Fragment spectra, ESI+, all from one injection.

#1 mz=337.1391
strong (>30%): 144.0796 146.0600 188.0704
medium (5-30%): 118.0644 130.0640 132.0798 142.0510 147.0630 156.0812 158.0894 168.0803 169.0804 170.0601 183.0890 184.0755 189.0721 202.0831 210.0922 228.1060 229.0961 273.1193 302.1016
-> Likely formula C16H20N2O6 ([M+H]+, ion C16H21N2O6+). Estimated probability 0.97. Eluted at 52 s.
Structure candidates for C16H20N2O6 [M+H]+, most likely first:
NC(Cc1cn(C2OCC(O)C(O)C2O)c2ccccc12)C(=O)O: 0.11
NC(Cc1cn(C2OC(CO)C(O)C2O)c2ccccc12)C(=O)O (in silico): 0.09
O=C(O)C1Cc2c([nH]c3ccccc23)C(C(O)C(O)C(O)CO)N1: 0.08
NC(Cc1c(C2OCC(O)C(O)C2O)[nH]c2ccccc12)C(=O)O: 0.07
other: 0.65
Assigned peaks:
302.1016 C16H16NO5+ (H2O + NH3 lost)
210.0922 C14H12NO+ (C2H9NO5 lost)
188.0704 C11H10NO2+ (C5H11NO4 lost)
184.0755 C12H10NO+ (C4H11NO5 lost)
170.0601 C11H8NO+ (C5H13NO5 lost)
168.0803 C12H10N+ (C4H11NO6 lost)
156.0812 C11H10N+ (C5H11NO6 lost)
146.0600 C9H8NO+ (C7H13NO5 lost)
142.0510 C6H8NO3+ (C10H13NO3 lost)
118.0644 C8H8N+

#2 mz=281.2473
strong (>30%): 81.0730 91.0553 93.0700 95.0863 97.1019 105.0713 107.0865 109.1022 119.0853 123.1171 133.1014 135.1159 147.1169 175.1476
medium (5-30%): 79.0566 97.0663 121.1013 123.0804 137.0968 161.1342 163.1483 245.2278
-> Composition C18H33O2+; not identified further. Estimated probability 1.00. Eluted at 402 s.
Assigned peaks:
245.2278 C18H29+ (2 H2O lost)
163.1483 C12H19+ (C6H14O2 lost)
147.1169 C11H15+ (C7H18O2 lost)
137.0968 C9H13O+ (C9H20O lost)
133.1014 C10H13+ (C8H20O2 lost)
123.1171 C9H15+ (C9H18O2 lost)
123.0804 C8H11O+ (C10H22O lost)
121.1013 C9H13+ (C9H20O2 lost)
119.0853 C9H11+ (C9H22O2 lost)
109.1022 C8H13+ (C10H20O2 lost)
107.0865 C8H11+ (C10H22O2 lost)
97.1019 C7H13+ (C11H20O2 lost)
95.0863 C7H11+ (C11H22O2 lost)
93.0700 C7H9+ (C11H24O2 lost)
91.0553 C7H7+ (C11H26O2 lost)

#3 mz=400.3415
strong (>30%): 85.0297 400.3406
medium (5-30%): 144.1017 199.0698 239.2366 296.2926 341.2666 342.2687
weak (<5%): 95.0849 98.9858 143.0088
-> Fragments are those of a acylcarnitine. Mass fits CAR 16:0, C23H45NO4, as [M+H]+. Eluted at 400 s.
Assigned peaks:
400.3406 precursor
239.2366 C16H31O+ (C7H15NO3 lost)
144.1017 C7H14NO2+
95.0849 C7H11+

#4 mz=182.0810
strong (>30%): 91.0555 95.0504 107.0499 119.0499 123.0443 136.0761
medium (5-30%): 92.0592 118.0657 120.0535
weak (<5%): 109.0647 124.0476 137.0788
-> Level 2: Tyrosine | C9H11NO3 | [M+H]+ | NC(Cc1ccc(O)cc1)C(=O)O. Eluted at 20 s.
Assigned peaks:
136.0761 C8H10NO+ tyrosine immonium
123.0443 C7H7O2+ (C2H5NO lost)
119.0499 C8H7O+ (CH5NO2 lost)
107.0499 C7H7O+ hydroxybenzyl

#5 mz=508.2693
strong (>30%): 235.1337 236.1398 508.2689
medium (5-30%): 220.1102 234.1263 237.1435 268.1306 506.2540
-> Unassigned. Eluted at 381 s.

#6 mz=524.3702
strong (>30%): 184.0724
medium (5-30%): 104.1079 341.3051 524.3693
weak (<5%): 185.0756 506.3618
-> Lipid: LPC 18:0 (C26H54NO7P, [M+H]+). Eluted at 431 s.
Assigned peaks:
524.3693 precursor
506.3618 C26H53NO6P+ (H2O lost)
341.3051 C21H41O3+ (C5H14NO4P lost)
184.0724 C9H12O4+•
104.1079 C5H14NO+

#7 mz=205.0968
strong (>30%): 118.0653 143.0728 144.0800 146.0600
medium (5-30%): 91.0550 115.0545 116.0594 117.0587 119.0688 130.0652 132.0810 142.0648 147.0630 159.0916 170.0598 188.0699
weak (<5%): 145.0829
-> C11H12N2O2, seen as [M+H]+. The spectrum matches Tryptophan, NC(Cc1c[nH]c2ccccc12)C(=O)O (MSI level 2). Eluted at 47 s.
Assigned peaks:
188.0699 C11H10NO2+ (NH3 lost)
170.0598 C11H8NO+ (H2O + NH3 lost)
159.0916 C10H11N2+ tryptophan immonium
146.0600 C9H8NO+ (C2H5NO lost)
143.0728 C10H9N+•
142.0648 C10H8N+ (CH5NO2 lost)
132.0810 C9H10N+ (C2H3NO2 lost)
130.0652 C9H8N+ indolylmethyl (quinolinium)
118.0653 C8H8N+ (C3H5NO2 lost)
115.0545 C9H7+ (C2H6N2O2 lost)
91.0550 C7H7+ (C4H6N2O2 lost)

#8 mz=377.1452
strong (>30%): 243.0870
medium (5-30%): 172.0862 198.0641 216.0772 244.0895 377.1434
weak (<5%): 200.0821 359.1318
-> Tentative: Riboflavin (C17H20N4O6, [M+H]+), Cc1cc2nc3c(O)nc(=O)nc-3n(CC(O)C(O)C(O)CO)c2cc1C, or a close isomer. Eluted at 167 s.
Assigned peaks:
377.1434 precursor
200.0821 C11H10N3O+ (C6H11NO5 lost)

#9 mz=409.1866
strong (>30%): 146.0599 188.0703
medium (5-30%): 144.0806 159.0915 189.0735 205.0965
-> Composition C22H25N4O4+; not identified further. Estimated probability 0.99. Eluted at 50 s.
Structure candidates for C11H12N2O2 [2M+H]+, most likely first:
Tryptophan, NC(Cc1c[nH]c2ccccc12)C(=O)O: 0.30
other: 0.70
Assigned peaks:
205.0965 C11H13N2O2+
188.0703 C11H10NO2+
159.0915 C10H11N2+
146.0599 C9H8NO+
144.0806 C10H10N+

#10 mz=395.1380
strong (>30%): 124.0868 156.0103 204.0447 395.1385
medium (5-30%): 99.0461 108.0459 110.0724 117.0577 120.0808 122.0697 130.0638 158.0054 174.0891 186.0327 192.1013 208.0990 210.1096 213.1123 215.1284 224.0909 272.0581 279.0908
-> Likely formula C17H22N4O5S ([M+H]+, ion C17H23N4O5S+). Estimated probability 0.92. Eluted at 162 s.
Structure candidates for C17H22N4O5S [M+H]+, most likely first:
Cc1cc(C)nc(NS(=O)(=O)c2ccc(NC3CC(O)C(CO)O3)cc2)n1 (in silico): 0.17
other: 0.83
Assigned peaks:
395.1385 precursor
279.0908 C12H15N4O2S+ (C5H8O3 lost)
224.0909 C9H12N4O3+•
213.1123 C11H17O4+ (C6H6N4OS lost)
210.1096 C6H16N3O5+ (C11H7NS lost)
192.1013 C11H14NO2+
186.0327 C6H8N3O2S+
156.0103 C4H4N4OS+•
124.0868 C6H10N3+
120.0808 C8H10N+

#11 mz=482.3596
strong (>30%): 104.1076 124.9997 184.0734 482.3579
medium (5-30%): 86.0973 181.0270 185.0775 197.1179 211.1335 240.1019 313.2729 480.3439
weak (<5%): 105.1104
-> [M+H]+ of C24H52NO6P. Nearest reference: LPC O-16:0; the fit is partial. Eluted at 405 s.
Assigned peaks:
482.3579 precursor
184.0734 C5H15NO4P+
124.9997 C2H6O4P+
104.1076 C5H14NO+
86.0973 C5H12N+

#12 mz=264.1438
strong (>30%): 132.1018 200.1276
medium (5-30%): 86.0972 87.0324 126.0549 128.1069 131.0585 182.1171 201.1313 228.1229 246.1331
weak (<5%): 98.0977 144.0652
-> Likely formula C11H21NO6 ([M+H]+, ion C11H22NO6+). Likely class: Carboxylic acids and derivatives. Estimated probability 0.98. Eluted at 23 s.
Structure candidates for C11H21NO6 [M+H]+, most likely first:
CC(C)CC(NCC(=O)C(O)C(O)CO)C(=O)O: 0.19
CC(C)CC(NCC1(O)OCC(O)C1O)C(=O)O (in silico): 0.16
other: 0.65
Assigned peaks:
246.1331 C11H20NO5+ (H2O lost)
228.1229 C11H18NO4+ (2 H2O lost)
200.1276 C10H18NO3+ (CH2O2 + H2O lost)
182.1171 C10H16NO2+ (CH6O4 lost)
144.0652 C6H10NO3+ (C5H12O3 lost)
132.1018 C6H14NO2+ (C5H8O4 lost)
128.1069 C7H14NO+ (C4H8O5 lost)
126.0549 C6H8NO2+ (C5H14O4 lost)
86.0972 C5H12N+ (C6H10O6 lost)

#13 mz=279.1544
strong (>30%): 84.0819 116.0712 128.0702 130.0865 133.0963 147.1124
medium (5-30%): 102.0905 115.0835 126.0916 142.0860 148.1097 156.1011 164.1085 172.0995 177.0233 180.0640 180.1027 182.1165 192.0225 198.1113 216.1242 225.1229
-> Likely formula C11H22N2O6 ([M+H]+, ion C11H23N2O6+). Estimated probability 0.92. Eluted at 14 s.
Structure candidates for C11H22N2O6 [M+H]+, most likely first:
NC(CCCCNCC(=O)C(O)C(O)CO)C(=O)O: 0.33
NC(CCCCNCC1(O)OCC(O)C1O)C(=O)O: 0.26
other: 0.41
Assigned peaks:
225.1229 C11H17N2O3+ (3 H2O lost)
216.1242 C10H18NO4+ (CH5NO2 lost)
180.1027 C10H14NO2+ (CH9NO4 lost)
147.1124 C6H15N2O2+ (C5H8O4 lost)
142.0860 C7H12NO2+ (C4H11NO4 lost)
130.0865 C6H12NO2+ (C5H11NO4 lost)
128.0702 C6H10NO2+ (C5H13NO4 lost)
126.0916 C7H12NO+ (C4H11NO5 lost)
116.0712 C5H10NO2+ (C6H13NO4 lost)
102.0905 C5H12NO+ (C6H11NO5 lost)

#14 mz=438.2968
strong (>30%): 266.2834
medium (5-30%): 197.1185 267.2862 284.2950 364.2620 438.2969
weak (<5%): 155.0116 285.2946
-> [M+H]+ of C21H44NO6P. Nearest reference: LPE O-16:1; the fit is partial. Eluted at 397 s.
Assigned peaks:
438.2969 precursor
364.2620 C18H39NO4P+ (C3H6O2 lost)
284.2950 C18H38NO+ (C3H7O5P lost)
266.2834 C18H36N+ (C3H9O6P lost)

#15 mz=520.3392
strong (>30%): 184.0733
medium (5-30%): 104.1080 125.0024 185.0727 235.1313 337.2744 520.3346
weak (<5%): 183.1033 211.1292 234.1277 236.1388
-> lysophosphatidylcholine; LPC 18:2; C26H50NO7P; [M+H]+. Eluted at 379 s.
Assigned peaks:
520.3346 precursor
337.2744 C21H37O3+ (C5H14NO4P lost)
234.1277 C17H16N+
184.0733 C5H15NO4P+
104.1080 C5H14NO+

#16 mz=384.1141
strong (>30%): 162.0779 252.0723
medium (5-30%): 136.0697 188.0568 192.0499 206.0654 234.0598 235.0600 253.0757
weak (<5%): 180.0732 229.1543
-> Tentative: S-N6-succinyladenosine (C14H17N5O8, [M+H]+), O=C(O)CC(Nc1ncnc2c1ncn2C1OC(CO)C(O)C1O)C(=O)O, or a close isomer. Eluted at 38 s.
Assigned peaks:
234.0598 C6H10N4O6+•
206.0654 C7H12NO6+ (C7H6N4O2 lost)
192.0499 C6H10NO6+ (C8H8N4O2 lost)
188.0568 C8H6N5O+ (C6H12O7 lost)
162.0779 C7H8N5+

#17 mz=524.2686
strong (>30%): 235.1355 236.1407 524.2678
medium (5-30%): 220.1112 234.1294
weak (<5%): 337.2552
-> No confident match or formula. Eluted at 314 s.

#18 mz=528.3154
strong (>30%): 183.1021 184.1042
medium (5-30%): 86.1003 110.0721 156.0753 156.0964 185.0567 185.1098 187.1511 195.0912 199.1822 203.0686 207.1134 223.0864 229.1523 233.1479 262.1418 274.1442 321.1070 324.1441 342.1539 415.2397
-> No confident match or formula. Eluted at 202 s.

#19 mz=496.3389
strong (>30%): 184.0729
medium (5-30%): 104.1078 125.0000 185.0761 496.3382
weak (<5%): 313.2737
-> LPC 16:0, C24H50NO7P, [M+H]+; lysophosphatidylcholine by its class-specific fragments. Eluted at 392 s.
Assigned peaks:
496.3382 precursor
313.2737 C19H37O3+ (C5H14NO4P lost)
184.0729 C5H15NO4P+
125.0000 C2H6O4P+
104.1078 C5H14NO+

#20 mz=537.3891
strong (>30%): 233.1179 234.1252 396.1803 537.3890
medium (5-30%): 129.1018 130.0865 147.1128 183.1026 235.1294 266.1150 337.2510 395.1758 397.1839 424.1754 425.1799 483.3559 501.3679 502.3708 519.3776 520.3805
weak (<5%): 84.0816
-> Likely formula C30H52N2O6 ([M+H]+, ion C30H53N2O6+). Estimated probability 0.98. Eluted at 235 s.
Assigned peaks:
537.3890 precursor
519.3776 C30H51N2O5+ (H2O lost)
501.3679 C30H49N2O4+ (2 H2O lost)
234.1252 C14H18O3+•
233.1179 C14H17O3+
147.1128 C6H15N2O2+
130.0865 C6H12NO2+
129.1018 C6H13N2O+
84.0816 C5H10N+

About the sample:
Source: Mus musculus
Instrument: impact
Method: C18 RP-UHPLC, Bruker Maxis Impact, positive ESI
Health: healthy
Material: caecum tissue
Extract: methanol-water (1:1)
Project: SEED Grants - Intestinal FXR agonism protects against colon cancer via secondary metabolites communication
